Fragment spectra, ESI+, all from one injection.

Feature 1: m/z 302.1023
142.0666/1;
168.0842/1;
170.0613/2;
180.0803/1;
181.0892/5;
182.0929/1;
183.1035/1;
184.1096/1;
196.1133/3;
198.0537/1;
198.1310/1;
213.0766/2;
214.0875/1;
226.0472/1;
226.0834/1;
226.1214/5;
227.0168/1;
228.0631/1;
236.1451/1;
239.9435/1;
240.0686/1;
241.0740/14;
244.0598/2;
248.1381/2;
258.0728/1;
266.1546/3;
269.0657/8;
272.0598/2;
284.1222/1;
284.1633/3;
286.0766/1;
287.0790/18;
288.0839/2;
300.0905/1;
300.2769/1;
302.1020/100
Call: C16H16NO5+; most likely C16H15NO5 as [M+H]+. No structure assigned. Confidence 0.97. RT = 4.4 min.
Ranked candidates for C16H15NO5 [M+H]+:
  0.04 Citpressine I, COc1cc(O)c2c(=O)c3ccc(O)c(OC)c3n(C)c2c1
  0.03 1,3-dihydroxy-2,4-dimethoxy-10-methylacridin-9-one, COc1c(O)c(OC)c2c(c1O)c(=O)c1ccccc1n2C
  0.03 grandisine I, COc1cc(O)c2c(=O)c3ccc(OC)c(O)c3n(C)c2c1
  0.90 not listed
Peak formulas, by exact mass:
  m/z 142.0666 C10H8N+ (C6H8O5 lost)
  m/z 170.0613 C11H8NO+ (C5H8O4 lost)
  m/z 180.0803 C13H10N+ (C3H6O5 lost)
  m/z 196.1133 C14H14N+ (C2H2O5 lost)
  m/z 198.0537 C12H8NO2+ (C4H8O3 lost)
  m/z 213.0766 C10H13O5+ (C6H3N lost)
  m/z 214.0875 C13H12NO2+ (C3H4O3 lost)
  m/z 244.0598 C13H10NO4+ (C3H6O lost)
  m/z 302.1020 C16H16NO5+ (precursor)

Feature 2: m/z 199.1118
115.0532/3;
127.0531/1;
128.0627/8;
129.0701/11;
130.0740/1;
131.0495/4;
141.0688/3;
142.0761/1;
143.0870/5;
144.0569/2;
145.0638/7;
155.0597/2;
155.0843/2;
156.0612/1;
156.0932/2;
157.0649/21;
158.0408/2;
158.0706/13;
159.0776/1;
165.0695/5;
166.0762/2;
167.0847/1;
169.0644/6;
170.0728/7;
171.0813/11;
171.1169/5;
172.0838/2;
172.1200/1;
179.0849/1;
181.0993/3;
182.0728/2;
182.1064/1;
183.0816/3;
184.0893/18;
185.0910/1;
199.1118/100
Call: Ion formula C14H15O+; adduct and structure open. Confidence 1.00. RT = 4.6 min.
Peak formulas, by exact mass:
  m/z 115.0532 C9H7+ (C5H8O lost)
  m/z 127.0531 C10H7+ (C4H8O lost)
  m/z 129.0701 C10H9+ (C4H6O lost)
  m/z 131.0495 C9H7O+ (C5H8 lost)
  m/z 141.0688 C11H9+ (C3H6O lost)
  m/z 143.0870 C11H11+ (C3H4O lost)
  m/z 145.0638 C10H9O+ (C4H6 lost)
  m/z 155.0843 C12H11+ (C2H4O lost)
  m/z 157.0649 C11H9O+ (C3H6 lost)
  m/z 165.0695 C13H9+ (CH6O lost)
  m/z 167.0847 C13H11+ (CH4O lost)
  m/z 169.0644 C12H9O+ (C2H6 lost)
  m/z 171.0813 C12H11O+ (C2H4 lost)
  m/z 171.1169 C13H15+ (CO lost)
  m/z 183.0816 C13H11O+ (CH4 lost)
  m/z 199.1118 C14H15O+ (precursor)

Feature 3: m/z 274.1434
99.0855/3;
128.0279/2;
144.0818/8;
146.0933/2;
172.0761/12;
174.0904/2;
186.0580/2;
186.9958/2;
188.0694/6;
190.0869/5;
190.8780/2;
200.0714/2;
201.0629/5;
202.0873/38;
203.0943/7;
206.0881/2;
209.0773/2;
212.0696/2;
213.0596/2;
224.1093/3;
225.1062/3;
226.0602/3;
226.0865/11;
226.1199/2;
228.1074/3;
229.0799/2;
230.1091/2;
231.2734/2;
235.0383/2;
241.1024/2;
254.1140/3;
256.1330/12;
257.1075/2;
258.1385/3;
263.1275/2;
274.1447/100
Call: C16H20NO3+; most likely C16H19NO3 as [M+H]+. No structure assigned. Confidence 0.86. RT = 4.7 min.
Ranked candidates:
  0.14 COc1c(CC2OC2(C)C)c(=O)n(C)c2ccccc12 as [M+H]+
  0.11 Edulinine, COc1c(CC(O)C(C)(C)O)c(=O)n(C)c2ccccc12 as [M+H-H2O]+
  0.11 Orijanone, COc1c(CC(=O)C(C)C)c(=O)n(C)c2ccccc12 as [M+H]+
  0.06 COc1c2c(nc3c(C)cccc13)OC(C(C)(C)O)C2 as [M+H]+ (in silico)
  0.58 not listed
Peak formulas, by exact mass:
  m/z 144.0818 C10H10N+ (C6H10O3 lost)
  m/z 172.0761 C11H10NO+ (C5H10O2 lost)
  m/z 174.0904 C11H12NO+ (C5H8O2 lost)
  m/z 188.0694 C11H10NO2+ (C5H10O lost)
  m/z 190.0869 C11H12NO2+ (C5H8O lost)
  m/z 200.0714 C12H10NO2+ (C4H10O lost)
  m/z 202.0873 C12H12NO2+ (C4H8O lost)
  m/z 212.0696 C13H10NO2+ (C3H10O lost)
  m/z 224.1093 C15H14NO+ (CH6O2 lost)
  m/z 226.0865 C14H12NO2+ (C2H8O lost)
  m/z 256.1330 C16H18NO2+ (H2O lost)
  m/z 274.1447 C16H20NO3+ (precursor)

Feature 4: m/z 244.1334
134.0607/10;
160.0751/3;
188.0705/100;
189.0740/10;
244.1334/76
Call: C15H18NO2+; most likely C15H17NO2 as [M+H]+. No structure assigned. Confidence 0.99. RT = 4.9 min.
Ranked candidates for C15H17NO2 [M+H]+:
  0.20 Cn1c(=O)c2c(c3ccccc31)OC(C)(C)CC2
  0.80 not listed
Peak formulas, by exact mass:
  m/z 134.0607 C8H8NO+ (C7H10O lost)
  m/z 188.0705 C11H10NO2+ (C4H8 lost)
  m/z 244.1334 C15H18NO2+ (precursor)

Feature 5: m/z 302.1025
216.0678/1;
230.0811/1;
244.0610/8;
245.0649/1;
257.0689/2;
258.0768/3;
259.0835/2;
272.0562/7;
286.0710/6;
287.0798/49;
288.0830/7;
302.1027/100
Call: C16H16NO5+; most likely C16H15NO5 as [M+H]+. No structure assigned. Confidence 1.00. RT = 4.9 min.
Ranked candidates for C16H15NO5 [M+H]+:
  0.32 Citpressine I, COc1cc(O)c2c(=O)c3ccc(O)c(OC)c3n(C)c2c1
  0.09 grandisine I, COc1cc(O)c2c(=O)c3ccc(OC)c(O)c3n(C)c2c1
  0.59 not listed
Peak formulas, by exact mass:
  m/z 244.0610 C13H10NO4+ (C3H6O lost)
  m/z 258.0768 C14H12NO4+ (C2H4O lost)
  m/z 272.0562 C14H10NO5+ (C2H6 lost)
  m/z 286.0710 C15H12NO5+ (CH4 lost)
  m/z 302.1027 C16H16NO5+ (precursor)

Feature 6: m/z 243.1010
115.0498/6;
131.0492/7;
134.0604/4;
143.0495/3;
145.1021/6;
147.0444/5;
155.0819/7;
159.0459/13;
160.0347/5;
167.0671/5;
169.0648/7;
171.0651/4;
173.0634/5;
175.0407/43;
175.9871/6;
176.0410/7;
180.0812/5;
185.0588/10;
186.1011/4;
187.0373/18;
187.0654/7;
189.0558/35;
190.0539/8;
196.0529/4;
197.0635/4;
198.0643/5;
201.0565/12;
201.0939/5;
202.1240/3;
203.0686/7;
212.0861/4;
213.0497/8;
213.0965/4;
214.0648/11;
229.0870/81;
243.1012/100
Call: Ion formula C15H15O3+; adduct and structure open. Confidence 0.99. RT = 5.4 min.
Peak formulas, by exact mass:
  m/z 131.0492 C9H7O+ (C6H8O2 lost)
  m/z 143.0495 C10H7O+ (C5H8O2 lost)
  m/z 145.1021 C11H13+ (C4H2O3 lost)
  m/z 147.0444 C9H7O2+ (C6H8O lost)
  m/z 169.0648 C12H9O+ (C3H6O2 lost)
  m/z 175.0407 C10H7O3+ (C5H8 lost)
  m/z 185.0588 C12H9O2+ (C3H6O lost)
  m/z 189.0558 C11H9O3+ (C4H6 lost)
  m/z 201.0565 C12H9O3+ (C3H6 lost)
  m/z 229.0870 C14H13O3+ (CH2 lost)
  m/z 243.1012 C15H15O3+ (precursor)

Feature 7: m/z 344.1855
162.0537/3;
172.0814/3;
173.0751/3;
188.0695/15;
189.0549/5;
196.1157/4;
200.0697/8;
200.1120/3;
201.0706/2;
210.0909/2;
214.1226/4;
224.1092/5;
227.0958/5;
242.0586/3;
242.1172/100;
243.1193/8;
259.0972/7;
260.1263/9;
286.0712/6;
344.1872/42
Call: Ion formula C20H26NO4+; adduct and structure open. Class: Quinolines and derivatives. Confidence 1.00. RT = 5.5 min.
Peak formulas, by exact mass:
  m/z 188.0695 C11H10NO2+ (C9H16O2 lost)
  m/z 189.0549 C11H9O3+ (C9H17NO lost)
  m/z 200.0697 C12H10NO2+ (C8H16O2 lost)
  m/z 224.1092 C15H14NO+ (C5H12O3 lost)
  m/z 242.1172 C15H16NO2+ (C5H10O2 lost)
  m/z 259.0972 C15H15O4+ (C5H11N lost)
  m/z 260.1263 C15H18NO3+ (C5H8O lost)
  m/z 344.1872 C20H26NO4+ (precursor)

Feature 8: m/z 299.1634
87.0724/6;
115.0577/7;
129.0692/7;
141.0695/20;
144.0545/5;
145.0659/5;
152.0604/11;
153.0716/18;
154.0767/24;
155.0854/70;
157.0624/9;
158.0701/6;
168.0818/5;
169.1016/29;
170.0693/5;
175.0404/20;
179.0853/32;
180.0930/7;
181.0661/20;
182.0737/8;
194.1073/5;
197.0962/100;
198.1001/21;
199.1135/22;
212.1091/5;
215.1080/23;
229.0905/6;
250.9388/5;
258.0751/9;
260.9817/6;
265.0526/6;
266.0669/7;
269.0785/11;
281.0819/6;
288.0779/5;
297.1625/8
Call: Ion formula C19H23O3+; adduct and structure open. Confidence 0.93. RT = 5.7 min.
Peak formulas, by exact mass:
  m/z 129.0692 C10H9+ (C9H14O3 lost)
  m/z 141.0695 C11H9+ (C8H14O3 lost)
  m/z 145.0659 C10H9O+ (C9H14O2 lost)
  m/z 153.0716 C12H9+ (C7H14O3 lost)
  m/z 155.0854 C12H11+ (C7H12O3 lost)
  m/z 169.1016 C13H13+ (C6H10O3 lost)
  m/z 175.0404 C10H7O3+ (C9H16 lost)
  m/z 179.0853 C14H11+ (C5H12O3 lost)
  m/z 181.0661 C13H9O+ (C6H14O2 lost)
  m/z 197.0962 C14H13O+ (C5H10O2 lost)
  m/z 199.1135 C14H15O+ (C5H8O2 lost)
  m/z 215.1080 C14H15O2+ (C5H8O lost)

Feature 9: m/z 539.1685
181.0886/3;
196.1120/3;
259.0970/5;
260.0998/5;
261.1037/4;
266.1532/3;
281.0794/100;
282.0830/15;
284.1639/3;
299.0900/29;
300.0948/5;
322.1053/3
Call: Ion formula C30H28NaO8+; adduct and structure open. Confidence 0.99. RT = 5.8 min.
Peak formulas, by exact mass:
  m/z 259.0970 C15H15O4+

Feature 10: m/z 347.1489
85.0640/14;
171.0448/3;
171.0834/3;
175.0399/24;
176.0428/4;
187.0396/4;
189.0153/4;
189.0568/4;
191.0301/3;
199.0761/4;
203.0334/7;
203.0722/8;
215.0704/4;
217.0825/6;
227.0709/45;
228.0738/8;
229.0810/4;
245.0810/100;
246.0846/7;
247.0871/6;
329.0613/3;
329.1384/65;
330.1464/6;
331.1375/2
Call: C19H23O6+; most likely C19H22O6 as [M+H]+. No structure assigned. Confidence 0.99. RT = 5.9 min.
Ranked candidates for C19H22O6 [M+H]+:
  0.47 CC(C)CC(=O)OC1C(O)c2c(ccc3ccc(=O)oc23)OC1(C)C
  0.08 CCC(C)C(=O)OC1C(O)c2c(ccc3ccc(=O)oc23)OC1(C)C
  0.03 CC(C)CC(=O)OC1c2c(ccc3ccc(=O)oc23)OC(C)(C)C1O
  0.42 not listed
Peak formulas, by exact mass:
  m/z 85.0640 C5H9O+
  m/z 175.0399 C10H7O3+ (C9H16O3 lost)
  m/z 187.0396 C11H7O3+ (C8H16O3 lost)
  m/z 199.0761 C13H11O2+ (C6H12O4 lost)
  m/z 203.0334 C11H7O4+ (C8H16O2 lost)
  m/z 203.0722 C12H11O3+ (C7H12O3 lost)
  m/z 227.0709 C14H11O3+ (C5H12O3 lost)
  m/z 245.0810 C14H13O4+ (C5H10O2 lost)
  m/z 329.1384 C19H21O5+ (H2O lost)

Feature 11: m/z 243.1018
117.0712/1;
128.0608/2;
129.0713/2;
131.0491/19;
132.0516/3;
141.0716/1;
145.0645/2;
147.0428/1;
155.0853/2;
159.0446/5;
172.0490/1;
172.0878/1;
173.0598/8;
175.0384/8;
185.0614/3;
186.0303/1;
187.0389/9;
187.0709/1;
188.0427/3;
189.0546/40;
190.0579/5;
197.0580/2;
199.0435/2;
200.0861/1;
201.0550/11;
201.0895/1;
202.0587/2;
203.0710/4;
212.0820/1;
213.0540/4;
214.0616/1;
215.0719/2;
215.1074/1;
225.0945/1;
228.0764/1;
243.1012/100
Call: Ion formula C15H15O3+; adduct and structure open. Confidence 1.00. RT = 6.0 min.
Peak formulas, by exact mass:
  m/z 131.0491 C9H7O+ (C6H8O2 lost)
  m/z 145.0645 C10H9O+ (C5H6O2 lost)
  m/z 155.0853 C12H11+ (C3H4O3 lost)
  m/z 159.0446 C10H7O2+ (C5H8O lost)
  m/z 173.0598 C11H9O2+ (C4H6O lost)
  m/z 175.0384 C10H7O3+ (C5H8 lost)
  m/z 185.0614 C12H9O2+ (C3H6O lost)
  m/z 187.0389 C11H7O3+ (C4H8 lost)
  m/z 189.0546 C11H9O3+ (C4H6 lost)
  m/z 201.0550 C12H9O3+ (C3H6 lost)
  m/z 203.0710 C12H11O3+ (C3H4 lost)
  m/z 213.0540 C13H9O3+ (C2H6 lost)
  m/z 215.0719 C13H11O3+ (C2H4 lost)
  m/z 243.1012 C15H15O3+ (precursor)

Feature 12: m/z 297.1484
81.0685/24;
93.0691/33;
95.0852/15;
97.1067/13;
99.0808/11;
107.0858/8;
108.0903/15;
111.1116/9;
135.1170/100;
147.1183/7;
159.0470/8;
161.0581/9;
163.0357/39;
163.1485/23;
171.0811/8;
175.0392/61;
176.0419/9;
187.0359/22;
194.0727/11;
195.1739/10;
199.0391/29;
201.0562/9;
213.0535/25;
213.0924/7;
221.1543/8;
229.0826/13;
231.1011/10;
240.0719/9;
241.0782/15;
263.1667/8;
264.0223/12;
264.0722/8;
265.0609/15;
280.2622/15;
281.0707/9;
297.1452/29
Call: Ion formula C19H21O3+; adduct and structure open. Confidence 0.95. RT = 6.2 min.
Ranked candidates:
  0.19 Anisocoumarin h, CC(C)=CC(O)CC(C)=CCOc1ccc2ccc(=O)oc2c1 as [M+H-H2O]+
  0.05 C=C(C)C(O)CCC(C)=CCOc1ccc2ccc(=O)oc2c1 as [M+H-H2O]+
  0.05 CC1(C)C2CC=C(COc3ccc4ccc(=O)oc4c3)C1C2 as [M+H]+
  0.71 not listed
Peak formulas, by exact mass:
  m/z 93.0691 C7H9+
  m/z 95.0852 C7H11+
  m/z 99.0808 C6H11O+ (C13H10O2 lost)
  m/z 107.0858 C8H11+ (C11H10O3 lost)
  m/z 135.1170 C10H15+ (C9H6O3 lost)
  m/z 147.1183 C11H15+ (C8H6O3 lost)
  m/z 171.0811 C12H11O+ (C7H10O2 lost)
  m/z 175.0392 C10H7O3+ (C9H14 lost)
  m/z 199.0391 C12H7O3+ (C7H14 lost)
  m/z 201.0562 C12H9O3+ (C7H12 lost)
  m/z 213.0535 C13H9O3+ (C6H12 lost)
  m/z 213.0924 C14H13O2+ (C5H8O lost)
  m/z 231.1011 C14H15O3+ (C5H6 lost)

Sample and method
Source: Citrus sinensis
MS platform: maXis 4G
Preparation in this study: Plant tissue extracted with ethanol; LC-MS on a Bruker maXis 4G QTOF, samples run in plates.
Hlb disease rating: 2.5
Material: Roots
Strain: Valencia
Genotype: rootstock: Swingle
Health: Unclassified
Study: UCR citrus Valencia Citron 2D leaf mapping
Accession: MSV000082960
